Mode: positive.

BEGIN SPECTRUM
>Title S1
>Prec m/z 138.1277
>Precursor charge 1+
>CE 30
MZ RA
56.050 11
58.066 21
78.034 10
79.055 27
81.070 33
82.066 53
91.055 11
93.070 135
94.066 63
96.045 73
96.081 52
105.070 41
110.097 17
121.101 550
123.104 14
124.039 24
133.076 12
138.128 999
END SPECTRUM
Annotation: The ion is C9H16N+. (p = 1.00). Observed at 6.8 min.
Peaks:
- 79.055: C6H7+ (loss of C3H9N)
- 81.070: C6H9+ (loss of C3H7N)
- 82.066: C5H8N+ (loss of C4H8)
- 93.070: C7H9+ (loss of C2H7N)
- 94.066: C6H8N+ (loss of C3H8)
- 96.081: C6H10N+ (loss of C3H6)
- 121.101: C9H13+ (loss of NH3)
- 138.128: C9H16N+ (precursor)

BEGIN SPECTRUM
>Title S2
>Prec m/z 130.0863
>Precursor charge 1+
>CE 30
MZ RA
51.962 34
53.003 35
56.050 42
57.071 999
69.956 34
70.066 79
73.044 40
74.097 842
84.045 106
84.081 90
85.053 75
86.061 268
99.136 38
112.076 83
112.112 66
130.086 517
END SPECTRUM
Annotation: C6H12NO2+; most likely C6H11NO2 as [M+H]+. No structure assigned. (p = 0.91). Observed at 6.7 min.
Ranked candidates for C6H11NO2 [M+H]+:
- Pipecolic acid, O=C(O)C1CCCCN1 0.20
- N-(2-methylpropyl)-2-oxoacetamide, CC(C)CNC(=O)C=O 0.04
- other 0.76
Peaks:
- 56.050: C3H6N+ (loss of C3H6O2)
- 57.071: C4H9+ (loss of C2H3NO2)
- 70.066: C4H8N+ (loss of C2H4O2)
- 74.097: C4H12N+ (loss of C2O2)
- 84.045: C4H6NO+ (loss of C2H6O)
- 84.081: C5H10N+ (loss of CH2O2)
- 86.061: C4H8NO+ (loss of C2H4O)
- 112.076: C6H10NO+ (loss of H2O)
- 130.086: C6H12NO2+ (precursor)

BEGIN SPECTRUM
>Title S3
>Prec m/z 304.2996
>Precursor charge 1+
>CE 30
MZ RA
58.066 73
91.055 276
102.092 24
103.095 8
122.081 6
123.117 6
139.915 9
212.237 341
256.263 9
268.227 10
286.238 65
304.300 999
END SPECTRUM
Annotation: Benzododecinium, CCCCCCCCCCCC[N+](C)(C)Cc1ccccc1 or a close isomer (C21H38N, [M]+). (p = 0.93). Observed at 6.8 min.
Ranked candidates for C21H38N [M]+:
- Benzododecinium, CCCCCCCCCCCC[N+](C)(C)Cc1ccccc1 0.47
- other 0.53
Peaks:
- 58.066: C3H8N+
- 91.055: C7H7+
- 212.237: C14H30N+ (loss of C7H8)
- 304.300: C21H38N+ (precursor)

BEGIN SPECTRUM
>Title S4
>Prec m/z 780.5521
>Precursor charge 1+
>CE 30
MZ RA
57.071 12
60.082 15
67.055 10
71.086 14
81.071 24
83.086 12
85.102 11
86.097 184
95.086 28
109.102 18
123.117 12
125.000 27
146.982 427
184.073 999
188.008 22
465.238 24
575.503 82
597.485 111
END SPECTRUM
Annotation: The ion is C42H80NNaO8P+. Another ion of the same compound would help confirm this. (p = 0.96). Observed at 6.7 min.
Peaks:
- 86.097: C5H12N+
- 146.982: C2H5NaO4P+

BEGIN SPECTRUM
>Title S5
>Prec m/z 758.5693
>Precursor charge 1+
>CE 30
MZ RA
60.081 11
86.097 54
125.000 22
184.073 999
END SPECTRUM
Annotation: Lipid PC 34:2 (C42H80NO8P, [M+H]+); chains and positions are not fixed. (p = 0.99). Observed at 6.8 min.
Peaks:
- 86.097: C5H12N+
- 184.073: C5H15NO4P+

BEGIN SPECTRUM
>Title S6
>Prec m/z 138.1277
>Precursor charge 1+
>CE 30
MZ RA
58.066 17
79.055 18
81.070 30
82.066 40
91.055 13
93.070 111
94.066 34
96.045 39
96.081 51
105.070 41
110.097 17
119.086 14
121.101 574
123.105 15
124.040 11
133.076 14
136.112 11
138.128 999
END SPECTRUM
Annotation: The ion is C9H16N+. (p = 1.00). Observed at 6.7 min.
Peaks:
- 81.070: C6H9+ (loss of C3H7N)
- 82.066: C5H8N+ (loss of C4H8)
- 93.070: C7H9+ (loss of C2H7N)
- 94.066: C6H8N+ (loss of C3H8)
- 96.081: C6H10N+ (loss of C3H6)
- 121.101: C9H13+ (loss of NH3)
- 138.128: C9H16N+ (precursor)

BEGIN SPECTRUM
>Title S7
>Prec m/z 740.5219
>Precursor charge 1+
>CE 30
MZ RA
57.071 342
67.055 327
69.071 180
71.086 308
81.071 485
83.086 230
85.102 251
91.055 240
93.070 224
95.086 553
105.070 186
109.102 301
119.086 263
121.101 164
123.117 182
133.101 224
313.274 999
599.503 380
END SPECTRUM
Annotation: [M+H]+ of PE 36:4, C41H74NO8P (rule-based lipid annotation). Only the total of carbons and double bonds is known. Observed at 6.7 min.
Peaks:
- 57.071: C4H9+
- 67.055: C5H7+
- 69.071: C5H9+
- 71.086: C5H11+
- 81.071: C6H9+
- 83.086: C6H11+
- 85.102: C6H13+
- 91.055: C7H7+
- 93.070: C7H9+
- 95.086: C7H11+
- 105.070: C8H9+
- 109.102: C8H13+
- 119.086: C9H11+
- 121.101: C9H13+
- 123.117: C9H15+
- 133.101: C10H13+
- 313.274: C19H37O3+
- 599.503: C39H67O4+ (loss of C2H8NO4P)

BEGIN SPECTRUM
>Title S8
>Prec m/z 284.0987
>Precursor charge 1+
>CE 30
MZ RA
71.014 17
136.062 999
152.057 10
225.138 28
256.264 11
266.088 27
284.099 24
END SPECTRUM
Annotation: C10H14N5O5+; most likely C10H13N5O5 as [M+H]+. No structure assigned. (p = 0.99). Observed at 6.7 min.
Peaks:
- 136.062: C5H6N5+ (loss of C5H8O5)
- 284.099: C10H14N5O5+ (precursor)

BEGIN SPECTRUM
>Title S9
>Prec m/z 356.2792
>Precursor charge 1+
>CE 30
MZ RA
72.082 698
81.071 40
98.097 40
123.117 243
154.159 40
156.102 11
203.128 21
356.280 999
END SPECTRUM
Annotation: C20H38NO4+; most likely C20H37NO4 as [M+H]+. No structure assigned. (p = 1.00). Observed at 6.8 min.
Ranked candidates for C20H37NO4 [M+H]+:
- CN1C(C)(C)CC(OC(=O)CCCCCCCCC(=O)O)CC1(C)C 0.48
- CN1CCC(OC(=O)CCCCCCCCC(=O)O)C(C)(C)C1(C)C 0.10
- CN1CC(C)(C)C(OC(=O)CCCCCCCCC(=O)O)CC1(C)C 0.04
- other 0.38
Peaks:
- 72.082: C4H10N+
- 81.071: C6H9+
- 98.097: C6H12N+
- 123.117: C9H15+
- 154.159: C10H20N+
- 356.280: C20H38NO4+ (precursor)

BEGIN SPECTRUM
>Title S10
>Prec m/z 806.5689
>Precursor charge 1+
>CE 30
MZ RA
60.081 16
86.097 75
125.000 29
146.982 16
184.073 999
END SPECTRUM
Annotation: phosphatidylcholine; PC 38:6; C46H80NO8P; [M+H]+. Only the total of carbons and double bonds is known. Observed at 6.7 min.
Peaks:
- 86.097: C5H12N+
- 184.073: C5H15NO4P+

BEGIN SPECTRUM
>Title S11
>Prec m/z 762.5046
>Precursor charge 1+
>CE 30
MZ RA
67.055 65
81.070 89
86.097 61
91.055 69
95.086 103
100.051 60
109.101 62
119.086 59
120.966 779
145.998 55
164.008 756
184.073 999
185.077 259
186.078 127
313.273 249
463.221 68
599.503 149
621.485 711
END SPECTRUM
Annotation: The ion is C41H74NNaO8P+. Class: Glycerophospholipids. Another ion of the same compound would help confirm this. (p = 0.98). Observed at 6.7 min.
Peaks:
- 67.055: C5H7+
- 81.070: C6H9+
- 86.097: C5H12N+
- 91.055: C7H7+
- 95.086: C7H11+
- 109.101: C8H13+
- 119.086: C9H11+
- 145.998: C2H6NNaO3P+
- 164.008: C2H8NNaO4P+
- 599.503: C37H68NaO4+ (loss of C4H6NO4P)
- 621.485: C39H66NaO4+ (loss of C2H8NO4P)

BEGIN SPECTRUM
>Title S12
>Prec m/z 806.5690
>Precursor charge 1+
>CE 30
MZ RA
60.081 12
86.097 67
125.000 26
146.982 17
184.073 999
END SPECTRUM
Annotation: PC 38:6, C46H80NO8P, [M+H]+; phosphatidylcholine by its class-specific fragments. Only the total of carbons and double bonds is known. Observed at 6.8 min.
Peaks:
- 86.097: C5H12N+
- 184.073: C5H15NO4P+

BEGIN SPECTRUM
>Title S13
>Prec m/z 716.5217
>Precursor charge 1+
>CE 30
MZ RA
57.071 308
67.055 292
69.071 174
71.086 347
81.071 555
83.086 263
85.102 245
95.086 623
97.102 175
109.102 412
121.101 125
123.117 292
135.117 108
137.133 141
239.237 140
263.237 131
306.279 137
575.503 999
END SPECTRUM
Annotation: [M+H]+ of PE 34:2, C39H74NO8P (rule-based lipid annotation). Sum composition; the individual chains are not resolved. Observed at 6.7 min.
Peaks:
- 57.071: C4H9+
- 67.055: C5H7+
- 69.071: C5H9+
- 71.086: C5H11+
- 81.071: C6H9+
- 83.086: C6H11+
- 85.102: C6H13+
- 95.086: C7H11+
- 97.102: C7H13+
- 109.102: C8H13+
- 121.101: C9H13+
- 123.117: C9H15+
- 135.117: C10H15+
- 137.133: C10H17+
- 239.237: C16H31O+
- 263.237: C18H31O+
- 306.279: C20H36NO+
- 575.503: C37H67O4+ (loss of C2H8NO4P)

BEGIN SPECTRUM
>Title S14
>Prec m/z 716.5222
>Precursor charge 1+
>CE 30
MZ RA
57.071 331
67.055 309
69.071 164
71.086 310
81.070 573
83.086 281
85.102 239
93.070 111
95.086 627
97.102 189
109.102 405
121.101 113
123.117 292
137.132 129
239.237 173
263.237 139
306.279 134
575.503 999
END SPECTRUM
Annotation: Lipid: PE 34:2 (C39H74NO8P, [M+H]+). Sum composition; the individual chains are not resolved. Observed at 6.8 min.
Peaks:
- 57.071: C4H9+
- 67.055: C5H7+
- 69.071: C5H9+
- 71.086: C5H11+
- 81.070: C6H9+
- 83.086: C6H11+
- 85.102: C6H13+
- 93.070: C7H9+
- 95.086: C7H11+
- 97.102: C7H13+
- 109.102: C8H13+
- 121.101: C9H13+
- 123.117: C9H15+
- 137.132: C10H17+
- 239.237: C16H31O+
- 263.237: C18H31O+
- 306.279: C20H36NO+
- 575.503: C37H67O4+ (loss of C2H8NO4P)

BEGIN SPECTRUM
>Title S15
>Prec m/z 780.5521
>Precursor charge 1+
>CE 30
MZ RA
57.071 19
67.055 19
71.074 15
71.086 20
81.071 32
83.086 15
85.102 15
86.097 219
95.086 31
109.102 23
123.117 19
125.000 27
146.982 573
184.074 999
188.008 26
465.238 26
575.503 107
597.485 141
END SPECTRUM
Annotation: The ion is C42H80NNaO8P+. Another ion of the same compound would help confirm this. (p = 0.91). Observed at 6.8 min.
Peaks:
- 86.097: C5H12N+
- 146.982: C2H5NaO4P+

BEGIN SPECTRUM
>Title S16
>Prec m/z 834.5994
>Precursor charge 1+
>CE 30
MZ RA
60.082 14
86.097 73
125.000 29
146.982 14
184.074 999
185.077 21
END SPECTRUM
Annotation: Lipid: PC 40:6 (C48H84NO8P, [M+H]+). Sum composition; the individual chains are not resolved. Observed at 6.8 min.
Peaks:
- 86.097: C5H12N+
- 184.074: C5H15NO4P+

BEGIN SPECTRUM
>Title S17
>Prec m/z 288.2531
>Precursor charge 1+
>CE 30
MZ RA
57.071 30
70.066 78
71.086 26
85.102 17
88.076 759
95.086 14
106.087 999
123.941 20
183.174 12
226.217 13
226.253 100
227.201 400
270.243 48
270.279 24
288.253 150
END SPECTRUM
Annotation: [M+H]+ of Lauryl diethanolamide (C16H33NO3); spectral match. C(CCCCC)CCCCCC(=O)N(CCO)CCO Chain isomers are possible. Observed at 6.7 min.
Peaks:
- 70.066: C4H8N+
- 71.086: C5H11+
- 85.102: C6H13+
- 88.076: C4H10NO+
- 95.086: C7H11+ (loss of C9H23NO3)
- 106.087: C4H12NO2+ (loss of C12H22O)
- 227.201: C14H27O2+ (loss of C2H7NO)
- 270.243: C16H32NO2+ (loss of H2O)
- 288.253: C16H34NO3+ (precursor)

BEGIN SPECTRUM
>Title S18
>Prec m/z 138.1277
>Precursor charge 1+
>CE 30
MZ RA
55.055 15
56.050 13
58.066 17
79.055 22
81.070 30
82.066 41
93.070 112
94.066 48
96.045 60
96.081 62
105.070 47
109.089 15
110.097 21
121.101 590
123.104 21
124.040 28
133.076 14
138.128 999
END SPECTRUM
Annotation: The ion is C9H16N+. (p = 1.00). Observed at 6.8 min.
Peaks:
- 81.070: C6H9+ (loss of C3H7N)
- 82.066: C5H8N+ (loss of C4H8)
- 93.070: C7H9+ (loss of C2H7N)
- 94.066: C6H8N+ (loss of C3H8)
- 96.081: C6H10N+ (loss of C3H6)
- 121.101: C9H13+ (loss of NH3)
- 138.128: C9H16N+ (precursor)

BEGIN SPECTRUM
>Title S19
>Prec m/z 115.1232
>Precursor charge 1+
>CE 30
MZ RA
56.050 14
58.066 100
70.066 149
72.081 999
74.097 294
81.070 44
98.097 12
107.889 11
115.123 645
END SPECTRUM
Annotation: C6H15N2+; most likely C6H14N2 as [M+H]+. No structure assigned. (p = 0.93). Observed at 6.8 min.
Peaks:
- 58.066: C3H8N+ (loss of C3H7N)
- 70.066: C4H8N+ (loss of C2H7N)
- 72.081: C4H10N+ (loss of C2H5N)
- 74.097: C4H12N+ (loss of C2H3N)
- 115.123: C6H15N2+ (precursor)

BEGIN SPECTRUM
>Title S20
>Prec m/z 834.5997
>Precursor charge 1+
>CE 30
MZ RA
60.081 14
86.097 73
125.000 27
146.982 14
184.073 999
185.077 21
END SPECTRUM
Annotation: Lipid: PC 40:6 (C48H84NO8P, [M+H]+). Only the total of carbons and double bonds is known. Observed at 6.8 min.
Peaks:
- 86.097: C5H12N+
- 184.073: C5H15NO4P+

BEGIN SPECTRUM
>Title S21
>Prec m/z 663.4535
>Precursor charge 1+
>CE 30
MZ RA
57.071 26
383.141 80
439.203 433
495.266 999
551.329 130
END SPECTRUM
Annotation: Unknown. Observed at 6.8 min.

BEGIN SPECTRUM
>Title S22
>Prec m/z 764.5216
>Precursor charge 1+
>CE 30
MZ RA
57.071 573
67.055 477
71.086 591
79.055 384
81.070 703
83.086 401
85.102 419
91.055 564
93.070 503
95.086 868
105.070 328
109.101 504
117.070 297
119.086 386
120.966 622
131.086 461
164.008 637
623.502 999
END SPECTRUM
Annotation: Level 3: PE 38:6 | C43H74NO8P | [M+H]+. Only the total of carbons and double bonds is known. Observed at 6.7 min.
Peaks:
- 57.071: C4H9+
- 67.055: C5H7+
- 71.086: C5H11+
- 79.055: C6H7+
- 81.070: C6H9+
- 83.086: C6H11+
- 85.102: C6H13+
- 91.055: C7H7+
- 93.070: C7H9+
- 95.086: C7H11+
- 105.070: C8H9+
- 109.101: C8H13+
- 117.070: C9H9+
- 119.086: C9H11+
- 131.086: C10H11+

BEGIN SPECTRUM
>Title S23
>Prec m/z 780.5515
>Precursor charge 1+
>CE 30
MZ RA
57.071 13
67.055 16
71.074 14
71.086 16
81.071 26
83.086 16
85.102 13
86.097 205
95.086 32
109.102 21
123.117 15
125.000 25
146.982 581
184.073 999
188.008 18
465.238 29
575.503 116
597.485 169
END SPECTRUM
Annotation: The ion is C42H80NNaO8P+. Another ion of the same compound would help confirm this. (p = 0.96). Observed at 6.8 min.
Peaks:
- 86.097: C5H12N+
- 146.982: C2H5NaO4P+

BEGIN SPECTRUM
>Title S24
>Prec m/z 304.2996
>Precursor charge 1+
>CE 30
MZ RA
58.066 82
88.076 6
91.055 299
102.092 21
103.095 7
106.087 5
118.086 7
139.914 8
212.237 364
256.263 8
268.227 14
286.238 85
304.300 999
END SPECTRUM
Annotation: Benzododecinium, CCCCCCCCCCCC[N+](C)(C)Cc1ccccc1 or a close isomer (C21H38N, [M]+). Class: Benzene and substituted derivatives. (p = 0.93). Observed at 6.8 min.
Ranked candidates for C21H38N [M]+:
- Benzododecinium, CCCCCCCCCCCC[N+](C)(C)Cc1ccccc1 0.47
- other 0.53
Peaks:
- 58.066: C3H8N+
- 91.055: C7H7+
- 212.237: C14H30N+ (loss of C7H8)
- 304.300: C21H38N+ (precursor)

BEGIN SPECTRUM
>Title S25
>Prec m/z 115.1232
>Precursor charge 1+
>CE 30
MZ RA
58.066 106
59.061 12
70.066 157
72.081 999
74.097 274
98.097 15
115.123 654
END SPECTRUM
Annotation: C6H15N2+; most likely C6H14N2 as [M+H]+. No structure assigned. (p = 0.93). Observed at 6.8 min.
Peaks:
- 58.066: C3H8N+ (loss of C3H7N)
- 70.066: C4H8N+ (loss of C2H7N)
- 72.081: C4H10N+ (loss of C2H5N)
- 74.097: C4H12N+ (loss of C2H3N)
- 115.123: C6H15N2+ (precursor)

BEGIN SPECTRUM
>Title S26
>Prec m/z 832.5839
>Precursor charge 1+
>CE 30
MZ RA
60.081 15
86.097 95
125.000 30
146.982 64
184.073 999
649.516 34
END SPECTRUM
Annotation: C48H83NO8P+; most likely C48H82NO8P as [M+H]+. No structure assigned. Class: Glycerophospholipids. (p = 0.99). Observed at 6.8 min.
Peaks:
- 86.097: C5H12N+
- 184.073: C5H15NO4P+

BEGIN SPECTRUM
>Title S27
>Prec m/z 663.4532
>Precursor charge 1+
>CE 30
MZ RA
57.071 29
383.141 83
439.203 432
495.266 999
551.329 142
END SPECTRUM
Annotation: Unknown. Observed at 6.7 min.

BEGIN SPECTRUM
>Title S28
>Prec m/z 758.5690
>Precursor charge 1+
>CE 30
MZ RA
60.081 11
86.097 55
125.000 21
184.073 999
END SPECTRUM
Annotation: Lipid PC 34:2 (C42H80NO8P, [M+H]+); chains and positions are not fixed. (p = 0.99). Observed at 6.7 min.
Peaks:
- 86.097: C5H12N+
- 184.073: C5H15NO4P+

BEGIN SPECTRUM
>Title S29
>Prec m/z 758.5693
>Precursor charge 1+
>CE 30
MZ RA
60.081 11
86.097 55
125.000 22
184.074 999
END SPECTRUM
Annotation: Lipid PC 34:2 (C42H80NO8P, [M+H]+); chains and positions are not fixed. (p = 0.99). Observed at 6.9 min.
Peaks:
- 86.097: C5H12N+
- 184.074: C5H15NO4P+

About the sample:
Species: Mus musculus
Instrument: Thermo Q Exactive HF-X Orbitrap
Treatment: fed (control)
Extract: acetonitrile/methanol/water 4/4/2
Material: Liver
Genotype: wild type
Method: HILIC positive mode
Sample: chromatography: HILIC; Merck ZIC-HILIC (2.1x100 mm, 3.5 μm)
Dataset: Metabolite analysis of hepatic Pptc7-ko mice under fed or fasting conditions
